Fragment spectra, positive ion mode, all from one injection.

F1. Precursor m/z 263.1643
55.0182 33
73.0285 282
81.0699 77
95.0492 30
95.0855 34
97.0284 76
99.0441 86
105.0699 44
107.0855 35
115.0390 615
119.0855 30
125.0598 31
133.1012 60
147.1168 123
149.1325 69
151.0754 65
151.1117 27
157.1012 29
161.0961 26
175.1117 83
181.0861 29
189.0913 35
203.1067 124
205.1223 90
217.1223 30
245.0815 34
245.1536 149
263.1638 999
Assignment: Likely formula C16H22O3 ([M+H]+, ion C16H23O3+). Confidence 0.70. Eluted at 290 s.
Peak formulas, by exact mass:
- 263.1638 = C16H23O3+ (precursor)
- 245.1536 = C16H21O2+
- 217.1223 = C14H17O2+
- 205.1223 = C13H17O2+
- 203.1067 = C13H15O2+
- 189.0913 = C12H13O2+
- 181.0861 = C10H13O3+
- 175.1117 = C12H15O+
- 161.0961 = C11H13O+
- 157.1012 = C12H13+
- 151.1117 = C10H15O+
- 151.0754 = C9H11O2+
- 149.1325 = C11H17+
- 147.1168 = C11H15+
- 133.1012 = C10H13+
- 125.0598 = C7H9O2+
- 119.0855 = C9H11+
- 115.0390 = C5H7O3+
- 107.0855 = C8H11+
- 105.0699 = C8H9+
- 99.0441 = C5H7O2+
- 97.0284 = C5H5O2+
- 95.0855 = C7H11+
- 95.0492 = C6H7O+
- 81.0699 = C6H9+
- 73.0285 = C3H5O2+
- 55.0182 = C3H3O+

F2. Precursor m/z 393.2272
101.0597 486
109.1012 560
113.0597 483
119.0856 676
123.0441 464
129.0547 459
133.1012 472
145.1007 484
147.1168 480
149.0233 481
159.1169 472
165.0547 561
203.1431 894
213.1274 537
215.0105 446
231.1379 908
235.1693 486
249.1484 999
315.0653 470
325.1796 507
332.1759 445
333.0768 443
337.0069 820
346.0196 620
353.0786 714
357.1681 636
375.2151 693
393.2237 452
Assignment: Ion formula C22H33O6+; adduct and structure open. Confidence 1.00. Eluted at 295 s.
Peak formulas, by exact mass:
- 393.2237 = C22H33O6+ (precursor)
- 325.1796 = C21H25O3+
- 249.1484 = C15H21O3+
- 235.1693 = C15H23O2+
- 231.1379 = C15H19O2+
- 213.1274 = C15H17O+
- 203.1431 = C14H19O+
- 165.0547 = C9H9O3+
- 159.1169 = C12H15+
- 149.0233 = C8H5O3+
- 147.1168 = C11H15+
- 145.1007 = C11H13+
- 133.1012 = C10H13+
- 129.0547 = C6H9O3+
- 123.0441 = C7H7O2+
- 119.0856 = C9H11+
- 113.0597 = C6H9O2+
- 109.1012 = C8H13+
- 101.0597 = C5H9O2+

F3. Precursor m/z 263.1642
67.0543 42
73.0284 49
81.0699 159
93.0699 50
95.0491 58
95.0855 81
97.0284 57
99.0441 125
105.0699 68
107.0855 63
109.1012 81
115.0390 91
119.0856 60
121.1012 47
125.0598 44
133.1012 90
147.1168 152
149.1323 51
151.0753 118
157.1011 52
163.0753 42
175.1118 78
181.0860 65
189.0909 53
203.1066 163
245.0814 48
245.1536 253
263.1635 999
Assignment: Likely formula C16H22O3 ([M+H]+, ion C16H23O3+). Confidence 0.85. Eluted at 301 s.
Peak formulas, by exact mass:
- 263.1635 = C16H23O3+ (precursor)
- 245.1536 = C16H21O2+
- 203.1066 = C13H15O2+
- 189.0909 = C12H13O2+
- 181.0860 = C10H13O3+
- 175.1118 = C12H15O+
- 163.0753 = C10H11O2+
- 157.1011 = C12H13+
- 151.0753 = C9H11O2+
- 149.1323 = C11H17+
- 147.1168 = C11H15+
- 133.1012 = C10H13+
- 125.0598 = C7H9O2+
- 119.0856 = C9H11+
- 115.0390 = C5H7O3+
- 109.1012 = C8H13+
- 107.0855 = C8H11+
- 105.0699 = C8H9+
- 99.0441 = C5H7O2+
- 97.0284 = C5H5O2+
- 95.0855 = C7H11+
- 95.0491 = C6H7O+
- 93.0699 = C7H9+
- 81.0699 = C6H9+
- 73.0284 = C3H5O2+
- 67.0543 = C5H7+

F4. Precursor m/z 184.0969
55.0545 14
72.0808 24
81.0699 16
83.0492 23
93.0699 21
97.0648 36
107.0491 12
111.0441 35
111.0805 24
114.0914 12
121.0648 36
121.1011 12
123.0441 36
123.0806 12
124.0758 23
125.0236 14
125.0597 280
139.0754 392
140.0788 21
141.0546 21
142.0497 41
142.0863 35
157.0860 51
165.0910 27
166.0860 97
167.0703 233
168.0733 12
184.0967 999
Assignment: Ion formula C9H14NO3+; adduct and structure open. Confidence 1.00. Eluted at 298 s.
Peak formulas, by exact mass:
- 184.0967 = C9H14NO3+ (precursor)
- 167.0703 = C9H11O3+
- 166.0860 = C9H12NO2+
- 157.0860 = C8H13O3+
- 142.0863 = C7H12NO2+
- 142.0497 = C6H8NO3+
- 141.0546 = C7H9O3+
- 139.0754 = C8H11O2+
- 125.0597 = C7H9O2+
- 124.0758 = C7H10NO+
- 123.0441 = C7H7O2+
- 121.0648 = C8H9O+
- 111.0805 = C7H11O+
- 111.0441 = C6H7O2+
- 97.0648 = C6H9O+
- 93.0699 = C7H9+
- 83.0492 = C5H7O+
- 81.0699 = C6H9+
- 72.0808 = C4H10N+

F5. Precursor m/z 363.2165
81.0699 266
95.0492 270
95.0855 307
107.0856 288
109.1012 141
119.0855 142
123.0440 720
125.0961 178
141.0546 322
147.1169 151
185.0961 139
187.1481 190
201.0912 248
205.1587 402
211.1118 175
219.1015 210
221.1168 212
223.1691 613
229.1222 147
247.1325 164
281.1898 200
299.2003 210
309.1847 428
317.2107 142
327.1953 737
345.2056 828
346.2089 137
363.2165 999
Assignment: Ion formula C21H31O5+; adduct and structure open. Class: Prenol lipids. Confidence 1.00. Eluted at 288 s.
Peak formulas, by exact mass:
- 363.2165 = C21H31O5+ (precursor)
- 345.2056 = C21H29O4+
- 327.1953 = C21H27O3+
- 317.2107 = C20H29O3+
- 309.1847 = C21H25O2+
- 299.2003 = C20H27O2+
- 281.1898 = C20H25O+
- 247.1325 = C15H19O3+
- 229.1222 = C15H17O2+
- 223.1691 = C14H23O2+
- 221.1168 = C13H17O3+
- 219.1015 = C13H15O3+
- 205.1587 = C14H21O+
- 201.0912 = C13H13O2+
- 187.1481 = C14H19+
- 185.0961 = C13H13O+
- 147.1169 = C11H15+
- 141.0546 = C7H9O3+
- 125.0961 = C8H13O+
- 123.0440 = C7H7O2+
- 119.0855 = C9H11+
- 109.1012 = C8H13+
- 107.0856 = C8H11+
- 95.0855 = C7H11+
- 95.0492 = C6H7O+
- 81.0699 = C6H9+

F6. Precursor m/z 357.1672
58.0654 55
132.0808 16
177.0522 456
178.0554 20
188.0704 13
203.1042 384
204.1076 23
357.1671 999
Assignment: Likely formula C19H26O5 ([M+Na]+, ion C19H26NaO5+). Confidence 0.92. Eluted at 287 s.
Peak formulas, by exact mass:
- 357.1671 = C19H26NaO5+ (precursor)
- 203.1042 = C11H16NaO2+
- 177.0522 = C8H10NaO3+

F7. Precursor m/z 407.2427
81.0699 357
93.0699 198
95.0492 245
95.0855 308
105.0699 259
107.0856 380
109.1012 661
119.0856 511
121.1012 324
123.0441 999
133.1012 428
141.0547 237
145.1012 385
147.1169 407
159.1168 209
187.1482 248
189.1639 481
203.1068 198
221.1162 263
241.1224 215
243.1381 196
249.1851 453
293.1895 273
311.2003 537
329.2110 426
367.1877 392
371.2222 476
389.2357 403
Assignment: Likely formula C23H34O6 ([M+H]+, ion C23H35O6+). Class: Prenol lipids. Confidence 0.94. Eluted at 295 s.
Peak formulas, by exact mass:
- 371.2222 = C23H31O4+
- 329.2110 = C21H29O3+
- 311.2003 = C21H27O2+
- 293.1895 = C21H25O+
- 249.1851 = C16H25O2+
- 243.1381 = C16H19O2+
- 203.1068 = C13H15O2+
- 189.1639 = C14H21+
- 187.1482 = C14H19+
- 159.1168 = C12H15+
- 147.1169 = C11H15+
- 145.1012 = C11H13+
- 141.0547 = C7H9O3+
- 133.1012 = C10H13+
- 123.0441 = C7H7O2+
- 119.0856 = C9H11+
- 109.1012 = C8H13+
- 107.0856 = C8H11+
- 105.0699 = C8H9+
- 95.0855 = C7H11+
- 95.0492 = C6H7O+
- 93.0699 = C7H9+
- 81.0699 = C6H9+

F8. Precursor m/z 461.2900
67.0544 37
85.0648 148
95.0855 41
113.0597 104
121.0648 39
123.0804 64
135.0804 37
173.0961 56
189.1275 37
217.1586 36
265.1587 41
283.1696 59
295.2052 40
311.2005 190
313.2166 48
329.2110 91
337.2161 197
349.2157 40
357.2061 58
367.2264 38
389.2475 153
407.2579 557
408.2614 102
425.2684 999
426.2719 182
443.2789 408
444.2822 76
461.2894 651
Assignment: Ion formula C27H41O6+; adduct and structure open. Confidence 0.98. Eluted at 296 s.
Peak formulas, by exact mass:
- 461.2894 = C27H41O6+ (precursor)
- 443.2789 = C27H39O5+
- 425.2684 = C27H37O4+
- 407.2579 = C27H35O3+
- 389.2475 = C27H33O2+
- 357.2061 = C22H29O4+
- 349.2157 = C24H29O2+
- 329.2110 = C21H29O3+
- 313.2166 = C21H29O2+
- 311.2005 = C21H27O2+
- 283.1696 = C19H23O2+
- 173.0961 = C12H13O+
- 123.0804 = C8H11O+
- 113.0597 = C6H9O2+
- 95.0855 = C7H11+
- 85.0648 = C5H9O+

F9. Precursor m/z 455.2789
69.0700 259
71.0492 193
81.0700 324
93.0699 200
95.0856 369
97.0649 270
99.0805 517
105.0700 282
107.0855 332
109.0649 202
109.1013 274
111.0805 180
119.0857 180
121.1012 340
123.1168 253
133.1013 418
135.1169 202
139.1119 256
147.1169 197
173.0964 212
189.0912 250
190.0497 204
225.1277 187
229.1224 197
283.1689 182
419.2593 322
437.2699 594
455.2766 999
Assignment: Ion formula C28H39O5+; adduct and structure open. Confidence 0.99. Eluted at 303 s.
Peak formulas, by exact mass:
- 455.2766 = C28H39O5+ (precursor)
- 437.2699 = C28H37O4+
- 419.2593 = C28H35O3+
- 283.1689 = C19H23O2+
- 229.1224 = C15H17O2+
- 225.1277 = C16H17O+
- 189.0912 = C12H13O2+
- 173.0964 = C12H13O+
- 147.1169 = C11H15+
- 139.1119 = C9H15O+
- 135.1169 = C10H15+
- 133.1013 = C10H13+
- 123.1168 = C9H15+
- 119.0857 = C9H11+
- 111.0805 = C7H11O+
- 109.1013 = C8H13+
- 109.0649 = C7H9O+
- 107.0855 = C8H11+
- 105.0700 = C8H9+
- 99.0805 = C6H11O+
- 97.0649 = C6H9O+
- 95.0856 = C7H11+
- 93.0699 = C7H9+
- 81.0700 = C6H9+
- 71.0492 = C4H7O+
- 69.0700 = C5H9+

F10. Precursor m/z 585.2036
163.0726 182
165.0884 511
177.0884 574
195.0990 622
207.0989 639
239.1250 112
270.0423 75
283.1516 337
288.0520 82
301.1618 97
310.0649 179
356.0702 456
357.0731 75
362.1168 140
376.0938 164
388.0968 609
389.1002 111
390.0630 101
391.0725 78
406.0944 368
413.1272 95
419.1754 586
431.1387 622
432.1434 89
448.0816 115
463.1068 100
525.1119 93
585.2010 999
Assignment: No confident match or formula. Eluted at 288 s.

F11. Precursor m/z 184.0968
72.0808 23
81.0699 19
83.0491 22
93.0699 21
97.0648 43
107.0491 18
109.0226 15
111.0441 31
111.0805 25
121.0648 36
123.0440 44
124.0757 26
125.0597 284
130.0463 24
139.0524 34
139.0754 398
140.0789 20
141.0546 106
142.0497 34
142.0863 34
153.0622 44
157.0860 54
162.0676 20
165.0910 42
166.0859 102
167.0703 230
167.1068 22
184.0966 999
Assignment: Likely formula C9H13NO3 ([M+H]+, ion C9H14NO3+). Confidence 0.90. Eluted at 287 s.
Candidates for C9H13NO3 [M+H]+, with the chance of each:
- 3-Aipta, CC(=O)C1=C(O)C(C(C)C)NC1=O, p=0.15
- not listed, p=0.85
Peak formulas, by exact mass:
- 184.0966 = C9H14NO3+ (precursor)
- 167.0703 = C9H11O3+
- 166.0859 = C9H12NO2+
- 157.0860 = C8H13O3+
- 142.0863 = C7H12NO2+
- 142.0497 = C6H8NO3+
- 141.0546 = C7H9O3+
- 139.0754 = C8H11O2+
- 125.0597 = C7H9O2+
- 124.0757 = C7H10NO+
- 123.0440 = C7H7O2+
- 121.0648 = C8H9O+
- 111.0805 = C7H11O+
- 111.0441 = C6H7O2+
- 107.0491 = C7H7O+
- 97.0648 = C6H9O+
- 93.0699 = C7H9+
- 83.0491 = C5H7O+
- 81.0699 = C6H9+
- 72.0808 = C4H10N+

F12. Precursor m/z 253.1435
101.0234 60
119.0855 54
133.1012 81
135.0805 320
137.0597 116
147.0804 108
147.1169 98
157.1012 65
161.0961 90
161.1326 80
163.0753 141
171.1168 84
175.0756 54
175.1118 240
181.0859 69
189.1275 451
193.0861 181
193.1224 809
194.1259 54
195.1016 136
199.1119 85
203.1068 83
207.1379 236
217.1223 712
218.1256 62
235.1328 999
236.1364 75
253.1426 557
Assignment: Likely formula C14H20O4 ([M+H]+, ion C14H21O4+). Confidence 0.93. Eluted at 291 s.
Peak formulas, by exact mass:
- 253.1426 = C14H21O4+ (precursor)
- 235.1328 = C14H19O3+
- 217.1223 = C14H17O2+
- 207.1379 = C13H19O2+
- 203.1068 = C13H15O2+
- 199.1119 = C14H15O+
- 195.1016 = C11H15O3+
- 193.1224 = C12H17O2+
- 193.0861 = C11H13O3+
- 189.1275 = C13H17O+
- 181.0859 = C10H13O3+
- 175.1118 = C12H15O+
- 175.0756 = C11H11O2+
- 171.1168 = C13H15+
- 163.0753 = C10H11O2+
- 161.1326 = C12H17+
- 161.0961 = C11H13O+
- 157.1012 = C12H13+
- 147.1169 = C11H15+
- 147.0804 = C10H11O+
- 137.0597 = C8H9O2+
- 135.0805 = C9H11O+
- 133.1012 = C10H13+
- 119.0855 = C9H11+
- 101.0234 = C4H5O3+

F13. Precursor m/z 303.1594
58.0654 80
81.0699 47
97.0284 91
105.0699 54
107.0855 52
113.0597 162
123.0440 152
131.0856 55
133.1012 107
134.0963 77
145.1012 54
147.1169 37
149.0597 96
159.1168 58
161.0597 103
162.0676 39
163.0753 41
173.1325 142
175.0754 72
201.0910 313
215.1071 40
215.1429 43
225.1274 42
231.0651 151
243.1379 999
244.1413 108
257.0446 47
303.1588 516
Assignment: Ion formula C18H23O4+; adduct and structure open. Confidence 0.97. Eluted at 296 s.
Peak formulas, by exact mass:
- 303.1588 = C18H23O4+ (precursor)
- 243.1379 = C16H19O2+
- 231.0651 = C13H11O4+
- 225.1274 = C16H17O+
- 215.1429 = C15H19O+
- 201.0910 = C13H13O2+
- 175.0754 = C11H11O2+
- 173.1325 = C13H17+
- 163.0753 = C10H11O2+
- 161.0597 = C10H9O2+
- 159.1168 = C12H15+
- 149.0597 = C9H9O2+
- 145.1012 = C11H13+
- 133.1012 = C10H13+
- 131.0856 = C10H11+
- 123.0440 = C7H7O2+
- 113.0597 = C6H9O2+
- 107.0855 = C8H11+
- 105.0699 = C8H9+
- 97.0284 = C5H5O2+
- 81.0699 = C6H9+

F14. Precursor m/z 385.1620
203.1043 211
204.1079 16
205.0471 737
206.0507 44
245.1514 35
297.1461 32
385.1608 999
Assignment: Likely formula C20H26O6 ([M+Na]+, ion C20H26NaO6+). Confidence 0.98. Eluted at 297 s.
Peak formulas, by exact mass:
- 385.1608 = C20H26NaO6+ (precursor)
- 297.1461 = C17H22NaO3+
- 245.1514 = C14H22NaO2+
- 205.0471 = C9H10NaO4+
- 203.1043 = C11H16NaO2+

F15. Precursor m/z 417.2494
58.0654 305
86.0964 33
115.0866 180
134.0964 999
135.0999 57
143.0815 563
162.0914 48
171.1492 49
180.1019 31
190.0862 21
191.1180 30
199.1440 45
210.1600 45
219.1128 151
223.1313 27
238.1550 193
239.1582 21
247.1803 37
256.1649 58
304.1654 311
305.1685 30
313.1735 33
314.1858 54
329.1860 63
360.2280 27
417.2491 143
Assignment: Likely formula C22H32N4O4 ([M+H]+, ion C22H33N4O4+). Class: Carboxylic acids and derivatives. Confidence 1.00. Eluted at 287 s.
Candidates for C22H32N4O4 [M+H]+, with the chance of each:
- CC(C)CC1N=C(O)C(C)N(C)C(=O)CN=C(O)C(Cc2ccccc2)N(C)C1=O, p=0.14
- CC(C)CC1NC(=O)C(Cc2ccccc2)N(C)C(=O)CNC(=O)C(C)N(C)C1=O (in silico), p=0.03
- not listed, p=0.83
Peak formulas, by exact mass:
- 417.2491 = C22H33N4O4+ (precursor)
- 329.1860 = C19H25N2O3+
- 314.1858 = C18H24N3O2+
- 304.1654 = C16H22N3O3+
- 256.1649 = C12H22N3O3+
- 238.1550 = C12H20N3O2+
- 219.1128 = C12H15N2O2+
- 210.1600 = C11H20N3O+
- 199.1440 = C10H19N2O2+
- 171.1492 = C9H19N2O+
- 162.0914 = C10H12NO+
- 143.0815 = C6H11N2O2+
- 134.0964 = C9H12N+
- 115.0866 = C5H11N2O+
- 58.0654 = C3H8N+

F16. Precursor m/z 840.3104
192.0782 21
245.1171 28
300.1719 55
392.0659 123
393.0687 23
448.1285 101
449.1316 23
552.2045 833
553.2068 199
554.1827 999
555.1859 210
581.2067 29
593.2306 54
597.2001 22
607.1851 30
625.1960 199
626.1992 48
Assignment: No annotation. Eluted at 298 s.

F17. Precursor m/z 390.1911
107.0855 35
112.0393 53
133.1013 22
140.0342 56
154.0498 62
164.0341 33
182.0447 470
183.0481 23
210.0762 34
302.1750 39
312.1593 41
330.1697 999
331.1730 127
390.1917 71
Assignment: Likely formula C21H27NO6 ([M+H]+, ion C21H28NO6+). Confidence 0.91. Eluted at 293 s.
Peak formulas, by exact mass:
- 390.1917 = C21H28NO6+ (precursor)
- 330.1697 = C19H24NO4+
- 312.1593 = C19H22NO3+
- 182.0447 = C8H8NO4+
- 154.0498 = C7H8NO3+
- 140.0342 = C6H6NO3+
- 112.0393 = C5H6NO2+

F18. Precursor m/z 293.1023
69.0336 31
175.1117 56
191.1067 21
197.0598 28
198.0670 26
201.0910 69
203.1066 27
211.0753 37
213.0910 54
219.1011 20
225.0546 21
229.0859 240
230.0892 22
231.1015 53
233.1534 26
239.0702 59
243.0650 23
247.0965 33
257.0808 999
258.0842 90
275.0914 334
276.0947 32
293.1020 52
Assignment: C15H16O6, seen as [M+H]+. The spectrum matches Altenuene, COc1cc(O)c2c(c1)C1=CC(O)C(O)CC1(C)OC2=O (MSI level 2). Isomers are not excluded. Class: Benzopyrans. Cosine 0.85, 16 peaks. Eluted at 294 s.
Peak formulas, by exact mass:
- 293.1020 = C15H17O6+ (precursor)
- 275.0914 = C15H15O5+
- 257.0808 = C15H13O4+
- 247.0965 = C14H15O4+
- 239.0702 = C15H11O3+
- 231.1015 = C14H15O3+
- 229.0859 = C14H13O3+
- 225.0546 = C14H9O3+
- 219.1011 = C13H15O3+
- 213.0910 = C14H13O2+
- 211.0753 = C14H11O2+
- 203.1066 = C13H15O2+
- 201.0910 = C13H13O2+
- 197.0598 = C13H9O2+
- 191.1067 = C12H15O2+

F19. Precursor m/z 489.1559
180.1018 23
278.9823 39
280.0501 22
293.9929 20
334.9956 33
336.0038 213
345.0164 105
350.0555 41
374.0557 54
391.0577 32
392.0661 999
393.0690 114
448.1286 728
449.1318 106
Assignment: No annotation. Eluted at 295 s.

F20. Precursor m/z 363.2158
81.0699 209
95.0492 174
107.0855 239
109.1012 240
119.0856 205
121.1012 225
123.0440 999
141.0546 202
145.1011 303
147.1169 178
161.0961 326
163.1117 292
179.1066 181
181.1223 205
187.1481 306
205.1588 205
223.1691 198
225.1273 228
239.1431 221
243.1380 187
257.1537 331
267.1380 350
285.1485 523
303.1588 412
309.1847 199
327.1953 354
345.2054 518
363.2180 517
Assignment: Ion formula C21H31O5+; adduct and structure open. Confidence 1.00. Eluted at 301 s.
Peak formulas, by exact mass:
- 363.2180 = C21H31O5+ (precursor)
- 345.2054 = C21H29O4+
- 327.1953 = C21H27O3+
- 309.1847 = C21H25O2+
- 303.1588 = C18H23O4+
- 285.1485 = C18H21O3+
- 267.1380 = C18H19O2+
- 257.1537 = C17H21O2+
- 243.1380 = C16H19O2+
- 223.1691 = C14H23O2+
- 205.1588 = C14H21O+
- 187.1481 = C14H19+
- 181.1223 = C11H17O2+
- 179.1066 = C11H15O2+
- 163.1117 = C11H15O+
- 161.0961 = C11H13O+
- 147.1169 = C11H15+
- 145.1011 = C11H13+
- 141.0546 = C7H9O3+
- 123.0440 = C7H7O2+
- 119.0856 = C9H11+
- 109.1012 = C8H13+
- 107.0855 = C8H11+
- 95.0492 = C6H7O+
- 81.0699 = C6H9+

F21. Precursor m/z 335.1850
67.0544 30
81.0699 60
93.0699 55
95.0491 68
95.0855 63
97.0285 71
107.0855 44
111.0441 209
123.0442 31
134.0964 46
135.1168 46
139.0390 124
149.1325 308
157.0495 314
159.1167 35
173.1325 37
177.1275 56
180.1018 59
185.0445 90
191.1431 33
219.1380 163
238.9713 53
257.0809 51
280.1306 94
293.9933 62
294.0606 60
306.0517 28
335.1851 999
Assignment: Best ion formula, uncertain: C19H27O5+. Confidence 0.79. Eluted at 297 s.
Peak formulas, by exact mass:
- 335.1851 = C19H27O5+ (precursor)
- 280.1306 = C15H20O5+•
- 219.1380 = C14H19O2+
- 191.1431 = C13H19O+
- 185.0445 = C8H9O5+
- 177.1275 = C12H17O+
- 173.1325 = C13H17+
- 159.1167 = C12H15+
- 157.0495 = C7H9O4+
- 149.1325 = C11H17+
- 139.0390 = C7H7O3+
- 135.1168 = C10H15+
- 123.0442 = C7H7O2+
- 111.0441 = C6H7O2+
- 107.0855 = C8H11+
- 97.0285 = C5H5O2+
- 95.0855 = C7H11+
- 95.0491 = C6H7O+
- 93.0699 = C7H9+
- 81.0699 = C6H9+
- 67.0544 = C5H7+

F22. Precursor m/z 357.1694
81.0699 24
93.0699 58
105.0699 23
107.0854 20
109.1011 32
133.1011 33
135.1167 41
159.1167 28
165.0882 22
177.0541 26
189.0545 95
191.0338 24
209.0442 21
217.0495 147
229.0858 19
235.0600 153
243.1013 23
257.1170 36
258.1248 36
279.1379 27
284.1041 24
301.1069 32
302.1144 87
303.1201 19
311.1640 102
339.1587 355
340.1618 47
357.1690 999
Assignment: Ion formula C21H25O5+; adduct and structure open. Confidence 1.00. Eluted at 298 s.
Peak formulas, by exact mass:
- 357.1690 = C21H25O5+ (precursor)
- 339.1587 = C21H23O4+
- 311.1640 = C20H23O3+
- 302.1144 = C17H18O5+•
- 301.1069 = C17H17O5+
- 279.1379 = C19H19O2+
- 258.1248 = C16H18O3+•
- 257.1170 = C16H17O3+
- 243.1013 = C15H15O3+
- 235.0600 = C12H11O5+
- 229.0858 = C14H13O3+
- 217.0495 = C12H9O4+
- 209.0442 = C10H9O5+
- 191.0338 = C10H7O4+
- 189.0545 = C11H9O3+
- 177.0541 = C10H9O3+
- 159.1167 = C12H15+
- 135.1167 = C10H15+
- 133.1011 = C10H13+
- 109.1011 = C8H13+
- 107.0854 = C8H11+
- 105.0699 = C8H9+
- 93.0699 = C7H9+
- 81.0699 = C6H9+

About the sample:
Organism: Alternaria
Acquired on: Q Exactive
Preparation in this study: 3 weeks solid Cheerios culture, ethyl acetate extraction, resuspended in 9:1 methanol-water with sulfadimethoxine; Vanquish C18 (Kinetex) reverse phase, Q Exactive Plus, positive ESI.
Extract: ethyl acetate
Time: 3 weeks
Material: fungal culture extract
Method: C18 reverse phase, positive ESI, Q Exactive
Study: Chemical and Genetic Fungal Diversity
